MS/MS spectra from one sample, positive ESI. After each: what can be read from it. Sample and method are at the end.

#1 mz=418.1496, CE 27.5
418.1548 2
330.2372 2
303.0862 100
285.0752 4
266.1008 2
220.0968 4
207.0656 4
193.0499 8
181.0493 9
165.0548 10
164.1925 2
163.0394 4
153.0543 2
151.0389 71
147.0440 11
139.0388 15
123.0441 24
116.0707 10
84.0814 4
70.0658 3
The ion is C21H24NO8+. Class: Flavonoids.
Assigned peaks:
m/z 116.0707 C5H10NO2+
m/z 123.0441 C7H7O2+
m/z 139.0388 C7H7O3+
m/z 147.0440 C9H7O2+
m/z 151.0389 C8H7O3+
m/z 165.0548 C9H9O3+
m/z 181.0493 C9H9O4+
m/z 193.0499 C10H9O4+
m/z 207.0656 C11H11O4+
m/z 220.0968 C12H14NO3+ (loss of C9H10O5)
m/z 303.0862 C16H15O6+ (loss of C5H9NO2)
m/z 418.1548 C21H24NO8+ (precursor)

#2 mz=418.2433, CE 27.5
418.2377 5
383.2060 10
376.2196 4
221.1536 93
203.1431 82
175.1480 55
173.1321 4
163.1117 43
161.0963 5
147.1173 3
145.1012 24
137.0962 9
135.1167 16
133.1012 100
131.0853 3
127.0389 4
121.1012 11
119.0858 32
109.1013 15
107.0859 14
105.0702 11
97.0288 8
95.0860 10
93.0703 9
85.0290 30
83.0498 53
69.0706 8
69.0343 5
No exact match. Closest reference: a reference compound, CC(=O)CCC1=C(C)C(OC2OC(CO)C(O)C(O)C2O)C(O)CC1(C)C ([M+NH4]+ 406.2435), shifted by +12.0000 (+C). So [M+NH4]+ of C20H32O8. The scaffold is a hypothesis.
Assigned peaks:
m/z 69.0343 C4H5O+
m/z 69.0706 C5H9+
m/z 83.0498 C5H7O+
m/z 85.0290 C4H5O2+
m/z 93.0703 C7H9+
m/z 95.0860 C7H11+
m/z 97.0288 C5H5O2+
m/z 105.0702 C8H9+
m/z 107.0859 C8H11+
m/z 109.1013 C8H13+
m/z 119.0858 C9H11+
m/z 121.1012 C9H13+
m/z 131.0853 C10H11+
m/z 133.1012 C10H13+
m/z 135.1167 C10H15+
m/z 145.1012 C11H13+
m/z 147.1173 C11H15+
m/z 161.0963 C11H13O+
m/z 163.1117 C11H15O+
m/z 173.1321 C13H17+
m/z 175.1480 C13H19+
m/z 203.1431 C14H19O+
m/z 221.1536 C14H21O2+ (loss of C6H15NO6)
m/z 383.2060 C20H31O7+ (loss of H2O + NH3)

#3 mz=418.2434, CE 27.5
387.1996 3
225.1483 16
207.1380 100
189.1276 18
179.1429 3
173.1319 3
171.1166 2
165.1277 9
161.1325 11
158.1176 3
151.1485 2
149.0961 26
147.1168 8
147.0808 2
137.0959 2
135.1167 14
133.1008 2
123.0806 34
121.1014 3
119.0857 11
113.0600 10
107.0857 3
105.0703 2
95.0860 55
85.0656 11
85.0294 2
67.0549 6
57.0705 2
Ion C20H36NO8+, likely [M+NH4]+ of C20H32O8; structure open.
Assigned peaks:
m/z 67.0549 C5H7+
m/z 85.0656 C5H9O+
m/z 95.0860 C7H11+
m/z 113.0600 C6H9O2+
m/z 119.0857 C9H11+
m/z 123.0806 C8H11O+
m/z 135.1167 C10H15+
m/z 147.1168 C11H15+
m/z 149.0961 C10H13O+
m/z 161.1325 C12H17+
m/z 165.1277 C11H17O+
m/z 189.1276 C13H17O+
m/z 207.1380 C13H19O2+
m/z 225.1483 C13H21O3+ (loss of C7H15NO5)

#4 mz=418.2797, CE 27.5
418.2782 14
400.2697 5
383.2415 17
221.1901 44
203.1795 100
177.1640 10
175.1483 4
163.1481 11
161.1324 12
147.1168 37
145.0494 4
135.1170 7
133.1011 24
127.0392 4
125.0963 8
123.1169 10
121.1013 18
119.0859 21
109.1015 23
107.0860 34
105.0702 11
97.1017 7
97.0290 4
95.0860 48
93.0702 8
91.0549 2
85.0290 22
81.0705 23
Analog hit: 2-[(2E)-4-hydroxy-3,7-dimethylocta-2,6-dienoxy]-6-(hydroxymethyl)oxane-3,4,5-triol | CC(C)=CCC(O)C(C)=CCOC1OC(CO)C(O)C(O)C1O | [M+NH4]+ | delta +68.0626 | +C5H8. Likely C21H36O7, observed as [M+NH4]+. Treat the relationship as a lead only. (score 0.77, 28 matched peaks).
Assigned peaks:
m/z 81.0705 C6H9+
m/z 85.0290 C4H5O2+
m/z 91.0549 C7H7+
m/z 93.0702 C7H9+
m/z 95.0860 C7H11+
m/z 97.0290 C5H5O2+
m/z 105.0702 C8H9+
m/z 107.0860 C8H11+
m/z 109.1015 C8H13+
m/z 119.0859 C9H11+
m/z 121.1013 C9H13+
m/z 123.1169 C9H15+
m/z 125.0963 C8H13O+
m/z 127.0392 C6H7O3+
m/z 133.1011 C10H13+
m/z 135.1170 C10H15+
m/z 145.0494 C6H9O4+
m/z 147.1168 C11H15+
m/z 161.1324 C12H17+
m/z 163.1481 C12H19+
m/z 175.1483 C13H19+
m/z 177.1640 C13H21+
m/z 203.1795 C15H23+
m/z 221.1901 C15H25O+ (loss of C6H15NO6)
m/z 418.2782 C21H40NO7+ (precursor)

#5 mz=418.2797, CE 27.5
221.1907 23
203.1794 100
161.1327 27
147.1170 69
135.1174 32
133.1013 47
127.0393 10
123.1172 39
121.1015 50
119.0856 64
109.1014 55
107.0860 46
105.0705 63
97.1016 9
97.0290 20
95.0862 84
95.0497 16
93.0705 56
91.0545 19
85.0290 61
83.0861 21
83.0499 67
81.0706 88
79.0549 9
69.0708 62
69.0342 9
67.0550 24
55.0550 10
Ion C21H40NO7+, likely [M+NH4]+ of C21H36O7; structure open. Class: Prenol lipids.
Assigned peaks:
m/z 55.0550 C4H7+
m/z 67.0550 C5H7+
m/z 69.0342 C4H5O+
m/z 69.0708 C5H9+
m/z 79.0549 C6H7+
m/z 81.0706 C6H9+
m/z 83.0499 C5H7O+
m/z 83.0861 C6H11+
m/z 85.0290 C4H5O2+
m/z 91.0545 C7H7+
m/z 93.0705 C7H9+
m/z 95.0497 C6H7O+
m/z 95.0862 C7H11+
m/z 97.0290 C5H5O2+
m/z 97.1016 C7H13+
m/z 105.0705 C8H9+
m/z 107.0860 C8H11+
m/z 109.1014 C8H13+
m/z 119.0856 C9H11+
m/z 121.1015 C9H13+
m/z 123.1172 C9H15+
m/z 127.0393 C6H7O3+
m/z 133.1013 C10H13+
m/z 135.1174 C10H15+
m/z 147.1170 C11H15+
m/z 161.1327 C12H17+
m/z 203.1794 C15H23+
m/z 221.1907 C15H25O+ (loss of C6H15NO6)

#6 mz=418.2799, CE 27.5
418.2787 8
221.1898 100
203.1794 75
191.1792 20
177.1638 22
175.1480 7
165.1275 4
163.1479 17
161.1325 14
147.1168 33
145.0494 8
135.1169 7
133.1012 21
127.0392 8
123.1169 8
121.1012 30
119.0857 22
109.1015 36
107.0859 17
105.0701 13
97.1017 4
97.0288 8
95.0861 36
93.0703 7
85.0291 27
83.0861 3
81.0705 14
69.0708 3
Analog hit: 2-(hydroxymethyl)-6-(6-hydroxy-6-methyl-3-propan-2-ylcyclohex-3-en-1-yl)oxyoxane-3,4,5-triol | CC(C)C1=CCC(C)(O)C(OC2OC(CO)C(O)C(O)C2O)C1 | [M+NH4]+ | delta +68.0626 | +C5H8. Formula C21H36O7, [M+NH4]+. The scaffold is a hypothesis. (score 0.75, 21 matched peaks).
Assigned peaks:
m/z 69.0708 C5H9+
m/z 81.0705 C6H9+
m/z 85.0291 C4H5O2+
m/z 93.0703 C7H9+
m/z 95.0861 C7H11+
m/z 97.0288 C5H5O2+
m/z 105.0701 C8H9+
m/z 107.0859 C8H11+
m/z 109.1015 C8H13+
m/z 119.0857 C9H11+
m/z 123.1169 C9H15+
m/z 127.0392 C6H7O3+
m/z 135.1169 C10H15+
m/z 145.0494 C6H9O4+
m/z 147.1168 C11H15+
m/z 161.1325 C12H17+
m/z 163.1479 C12H19+
m/z 175.1480 C13H19+
m/z 177.1638 C13H21+
m/z 203.1794 C15H23+
m/z 221.1898 C15H25O+ (loss of C6H15NO6)
m/z 418.2787 C21H40NO7+ (precursor)

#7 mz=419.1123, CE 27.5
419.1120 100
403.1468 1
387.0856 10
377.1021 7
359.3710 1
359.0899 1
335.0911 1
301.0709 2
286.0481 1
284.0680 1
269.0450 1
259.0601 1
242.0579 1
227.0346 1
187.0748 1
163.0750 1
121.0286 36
The ion is C24H19O7+.
Assigned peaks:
m/z 121.0286 C7H5O2+
m/z 163.0750 C10H11O2+
m/z 301.0709 C16H13O6+ (loss of C8H6O)
m/z 377.1021 C22H17O6+ (loss of C2H2O)
m/z 387.0856 C23H15O6+ (loss of CH4O)
m/z 419.1120 C24H19O7+ (precursor)

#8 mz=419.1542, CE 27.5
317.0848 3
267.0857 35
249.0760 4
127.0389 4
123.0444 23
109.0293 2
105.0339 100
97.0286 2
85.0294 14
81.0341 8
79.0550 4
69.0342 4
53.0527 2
Ion C18H27O11+, likely [M+H]+ of C18H26O11; structure open. Class: Fatty Acyls.
Candidates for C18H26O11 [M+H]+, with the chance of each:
O=C(OCC1OC(OCC(O)C(O)C(O)CO)C(O)C(O)C1O)c1ccccc1 (in silico) (22%)
not listed (78%)
Assigned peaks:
m/z 81.0341 C5H5O+
m/z 85.0294 C4H5O2+
m/z 105.0339 C7H5O+
m/z 123.0444 C7H7O2+
m/z 127.0389 C6H7O3+
m/z 267.0857 C13H15O6+ (loss of C5H12O5)

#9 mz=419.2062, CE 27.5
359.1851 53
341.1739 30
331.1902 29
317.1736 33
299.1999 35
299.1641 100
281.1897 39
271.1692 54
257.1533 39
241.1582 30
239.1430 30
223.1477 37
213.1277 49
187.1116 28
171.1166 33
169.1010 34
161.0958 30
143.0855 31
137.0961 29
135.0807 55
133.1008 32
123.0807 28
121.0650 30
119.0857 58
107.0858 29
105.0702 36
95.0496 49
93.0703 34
The ion is C23H31O7+.
Assigned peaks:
m/z 93.0703 C7H9+
m/z 95.0496 C6H7O+
m/z 105.0702 C8H9+
m/z 107.0858 C8H11+
m/z 119.0857 C9H11+
m/z 121.0650 C8H9O+
m/z 123.0807 C8H11O+
m/z 133.1008 C10H13+
m/z 135.0807 C9H11O+
m/z 137.0961 C9H13O+
m/z 143.0855 C11H11+
m/z 161.0958 C11H13O+
m/z 169.1010 C13H13+
m/z 171.1166 C13H15+
m/z 187.1116 C13H15O+
m/z 213.1277 C15H17O+
m/z 223.1477 C17H19+ (loss of C6H12O7)
m/z 239.1430 C17H19O+ (loss of C6H12O6)
m/z 241.1582 C17H21O+ (loss of C6H10O6)
m/z 257.1533 C17H21O2+ (loss of C6H10O5)
m/z 271.1692 C18H23O2+ (loss of C5H8O5)
m/z 281.1897 C20H25O+ (loss of C3H6O6)
m/z 299.1641 C19H23O3+ (loss of C4H8O4)
m/z 299.1999 C20H27O2+ (loss of C3H4O5)
m/z 331.1902 C20H27O4+ (loss of C3H4O3)
m/z 359.1851 C21H27O5+ (loss of C2H4O2)

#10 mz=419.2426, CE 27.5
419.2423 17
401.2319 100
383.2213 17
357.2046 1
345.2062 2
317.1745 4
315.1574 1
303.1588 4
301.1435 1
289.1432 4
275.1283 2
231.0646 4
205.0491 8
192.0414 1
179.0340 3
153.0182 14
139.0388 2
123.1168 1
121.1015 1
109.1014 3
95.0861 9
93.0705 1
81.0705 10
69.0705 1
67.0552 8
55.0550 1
The ion is C24H35O6+. Class: Benzopyrans.
Assigned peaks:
m/z 67.0552 C5H7+
m/z 81.0705 C6H9+
m/z 95.0861 C7H11+
m/z 153.0182 C7H5O4+
m/z 205.0491 C11H9O4+
m/z 231.0646 C13H11O4+ (loss of C11H24O2)
m/z 289.1432 C17H21O4+ (loss of C7H14O2)
m/z 303.1588 C18H23O4+ (loss of C6H12O2)
m/z 383.2213 C24H31O4+ (loss of 2 H2O)
m/z 401.2319 C24H33O5+ (loss of H2O)
m/z 419.2423 C24H35O6+ (precursor)

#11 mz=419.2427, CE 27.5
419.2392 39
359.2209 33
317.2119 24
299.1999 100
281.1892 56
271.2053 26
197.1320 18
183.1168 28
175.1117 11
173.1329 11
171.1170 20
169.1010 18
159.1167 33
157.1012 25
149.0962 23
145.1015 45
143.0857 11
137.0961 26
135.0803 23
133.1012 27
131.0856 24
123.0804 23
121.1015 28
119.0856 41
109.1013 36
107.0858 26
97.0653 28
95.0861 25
The ion is C24H35O6+.
Assigned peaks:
m/z 95.0861 C7H11+
m/z 97.0653 C6H9O+
m/z 107.0858 C8H11+
m/z 109.1013 C8H13+
m/z 119.0856 C9H11+
m/z 121.1015 C9H13+
m/z 123.0804 C8H11O+
m/z 131.0856 C10H11+
m/z 133.1012 C10H13+
m/z 135.0803 C9H11O+
m/z 137.0961 C9H13O+
m/z 143.0857 C11H11+
m/z 145.1015 C11H13+
m/z 149.0962 C10H13O+
m/z 157.1012 C12H13+
m/z 159.1167 C12H15+
m/z 169.1010 C13H13+
m/z 171.1170 C13H15+
m/z 173.1329 C13H17+
m/z 175.1117 C12H15O+
m/z 183.1168 C14H15+
m/z 197.1320 C15H17+
m/z 271.2053 C19H27O+ (loss of C5H8O5)
m/z 299.1999 C20H27O2+ (loss of C4H8O4)
m/z 317.2119 C20H29O3+ (loss of C4H6O3)
m/z 419.2392 C24H35O6+ (precursor)

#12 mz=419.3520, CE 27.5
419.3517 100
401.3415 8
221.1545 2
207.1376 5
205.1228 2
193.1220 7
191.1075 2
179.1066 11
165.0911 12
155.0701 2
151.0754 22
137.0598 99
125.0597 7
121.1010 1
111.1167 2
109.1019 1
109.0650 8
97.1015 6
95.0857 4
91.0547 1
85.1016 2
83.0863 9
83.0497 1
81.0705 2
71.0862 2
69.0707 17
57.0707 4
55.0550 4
The ion is C27H47O3+. Class: Prenol lipids.
Assigned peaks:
m/z 55.0550 C4H7+
m/z 57.0707 C4H9+
m/z 69.0707 C5H9+
m/z 83.0863 C6H11+
m/z 95.0857 C7H11+
m/z 97.1015 C7H13+
m/z 109.0650 C7H9O+
m/z 125.0597 C7H9O2+
m/z 137.0598 C8H9O2+
m/z 151.0754 C9H11O2+
m/z 165.0911 C10H13O2+
m/z 179.1066 C11H15O2+
m/z 193.1220 C12H17O2+
m/z 207.1376 C13H19O2+
m/z 401.3415 C27H45O2+ (loss of H2O)
m/z 419.3517 C27H47O3+ (precursor)

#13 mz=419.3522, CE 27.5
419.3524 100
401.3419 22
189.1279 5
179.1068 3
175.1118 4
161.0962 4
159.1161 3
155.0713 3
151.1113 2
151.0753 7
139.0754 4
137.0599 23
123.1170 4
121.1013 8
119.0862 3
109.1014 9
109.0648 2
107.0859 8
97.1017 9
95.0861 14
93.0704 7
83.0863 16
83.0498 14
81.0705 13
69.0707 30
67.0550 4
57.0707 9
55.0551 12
The ion is C27H47O3+. Class: Prenol lipids.
Assigned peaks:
m/z 55.0551 C4H7+
m/z 57.0707 C4H9+
m/z 67.0550 C5H7+
m/z 69.0707 C5H9+
m/z 81.0705 C6H9+
m/z 83.0498 C5H7O+
m/z 83.0863 C6H11+
m/z 93.0704 C7H9+
m/z 95.0861 C7H11+
m/z 97.1017 C7H13+
m/z 107.0859 C8H11+
m/z 109.0648 C7H9O+
m/z 109.1014 C8H13+
m/z 119.0862 C9H11+
m/z 121.1013 C9H13+
m/z 123.1170 C9H15+
m/z 137.0599 C8H9O2+
m/z 139.0754 C8H11O2+
m/z 151.0753 C9H11O2+
m/z 151.1113 C10H15O+
m/z 155.0713 C8H11O3+
m/z 159.1161 C12H15+
m/z 161.0962 C11H13O+
m/z 175.1118 C12H15O+
m/z 179.1068 C11H15O2+
m/z 189.1279 C13H17O+
m/z 401.3419 C27H45O2+ (loss of H2O)
m/z 419.3524 C27H47O3+ (precursor)

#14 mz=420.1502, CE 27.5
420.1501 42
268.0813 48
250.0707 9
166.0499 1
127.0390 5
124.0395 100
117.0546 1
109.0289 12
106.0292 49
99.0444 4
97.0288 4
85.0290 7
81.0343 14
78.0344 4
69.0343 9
Ion C17H26NO11+, likely [M+H]+ of C17H25NO11; structure open. Class: Fatty Acyls.
Candidates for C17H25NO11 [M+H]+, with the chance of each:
O=C(OCC1OC(OCC(O)C(O)C(O)CO)C(O)C(O)C1O)c1cccnc1 (in silico) (16%)
O=C(OCC1OC(OC(C(O)CO)C(O)CO)C(O)C(O)C1O)c1cccnc1 (in silico) (3%)
O=C(OCC1OC(OC(CO)C(O)C(O)CO)C(O)C(O)C1O)c1cccnc1 (in silico) (3%)
not listed (78%)
Assigned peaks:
m/z 69.0343 C4H5O+
m/z 78.0344 C5H4N+
m/z 81.0343 C5H5O+
m/z 85.0290 C4H5O2+
m/z 99.0444 C5H7O2+
m/z 106.0292 C6H4NO+
m/z 109.0289 C6H5O2+
m/z 124.0395 C6H6NO2+
m/z 127.0390 C6H7O3+
m/z 268.0813 C12H14NO6+ (loss of C5H12O5)
m/z 420.1501 C17H26NO11+ (precursor)

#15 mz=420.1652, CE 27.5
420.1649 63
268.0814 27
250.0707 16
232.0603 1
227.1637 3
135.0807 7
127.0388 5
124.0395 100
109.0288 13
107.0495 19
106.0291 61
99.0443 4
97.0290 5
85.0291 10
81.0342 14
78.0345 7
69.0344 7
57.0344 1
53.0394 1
Best ion formula, uncertain: C21H26NO8+.
Assigned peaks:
m/z 69.0344 C4H5O+
m/z 78.0345 C5H4N+
m/z 81.0342 C5H5O+
m/z 85.0291 C4H5O2+
m/z 97.0290 C5H5O2+
m/z 99.0443 C5H7O2+
m/z 106.0291 C6H4NO+
m/z 107.0495 C7H7O+
m/z 109.0288 C6H5O2+
m/z 124.0395 C6H6NO2+
m/z 127.0388 C6H7O3+
m/z 135.0807 C9H11O+
m/z 250.0707 C12H12NO5+ (loss of C9H14O3)
m/z 268.0814 C12H14NO6+ (loss of C9H12O2)
m/z 420.1649 C21H26NO8+ (precursor)

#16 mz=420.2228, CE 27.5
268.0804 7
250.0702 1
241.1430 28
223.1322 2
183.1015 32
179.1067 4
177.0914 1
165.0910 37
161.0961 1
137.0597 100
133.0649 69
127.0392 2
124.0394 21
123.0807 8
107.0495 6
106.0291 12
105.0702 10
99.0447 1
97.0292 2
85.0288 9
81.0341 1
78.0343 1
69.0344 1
The ion is C19H34NO9+. Class: Organooxygen compounds.
Assigned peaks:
m/z 85.0288 C4H5O2+
m/z 105.0702 C8H9+
m/z 107.0495 C7H7O+
m/z 123.0807 C8H11O+
m/z 133.0649 C9H9O+
m/z 137.0597 C8H9O2+
m/z 165.0910 C10H13O2+
m/z 183.1015 C10H15O3+
m/z 241.1430 C13H21O4+ (loss of C6H13NO5)

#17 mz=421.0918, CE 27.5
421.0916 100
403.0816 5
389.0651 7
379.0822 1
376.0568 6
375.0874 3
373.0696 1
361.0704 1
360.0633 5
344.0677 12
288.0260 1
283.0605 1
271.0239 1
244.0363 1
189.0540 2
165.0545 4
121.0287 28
Best ion formula, uncertain: C23H17O8+.
Assigned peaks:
m/z 121.0287 C7H5O2+
m/z 165.0545 C9H9O3+
m/z 189.0540 C11H9O3+
m/z 344.0677 C21H12O5+•
m/z 360.0633 C21H12O6+•
m/z 375.0874 C22H15O6+ (loss of CH2O2)
m/z 389.0651 C22H13O7+ (loss of CH4O)
m/z 403.0816 C23H15O7+ (loss of H2O)
m/z 421.0916 C23H17O8+ (precursor)

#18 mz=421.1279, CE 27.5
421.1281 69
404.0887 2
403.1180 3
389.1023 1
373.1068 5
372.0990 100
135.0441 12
Best ion formula, uncertain: C24H21O7+.
Assigned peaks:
m/z 135.0441 C8H7O2+
m/z 372.0990 C23H16O5+•
m/z 373.1068 C23H17O5+ (loss of CH4O2)
m/z 421.1281 C24H21O7+ (precursor)

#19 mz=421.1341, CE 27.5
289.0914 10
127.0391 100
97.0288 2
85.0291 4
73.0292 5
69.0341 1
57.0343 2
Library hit: Cc1occc(=O)c1OC1OC(COC2OCC(O)(CO)C2O)C(O)C(O)C1O; C17H24O12; [M+H]+. No standard was run, so an isomer is possible. Class: Organic oxygen compounds > Organooxygen compounds. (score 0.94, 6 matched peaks).
Assigned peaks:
m/z 57.0343 C3H5O+
m/z 69.0341 C4H5O+
m/z 85.0291 C4H5O2+
m/z 97.0288 C5H5O2+
m/z 127.0391 C6H7O3+
m/z 289.0914 C12H17O8+ (loss of C5H8O4)

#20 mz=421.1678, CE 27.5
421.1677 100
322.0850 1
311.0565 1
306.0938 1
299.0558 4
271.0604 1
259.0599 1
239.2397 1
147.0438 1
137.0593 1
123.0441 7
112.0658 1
Unknown.

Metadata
Species named by the depositors: Taxus wallichiana var. chinensis
Instrument: Q Exactive
Dataset: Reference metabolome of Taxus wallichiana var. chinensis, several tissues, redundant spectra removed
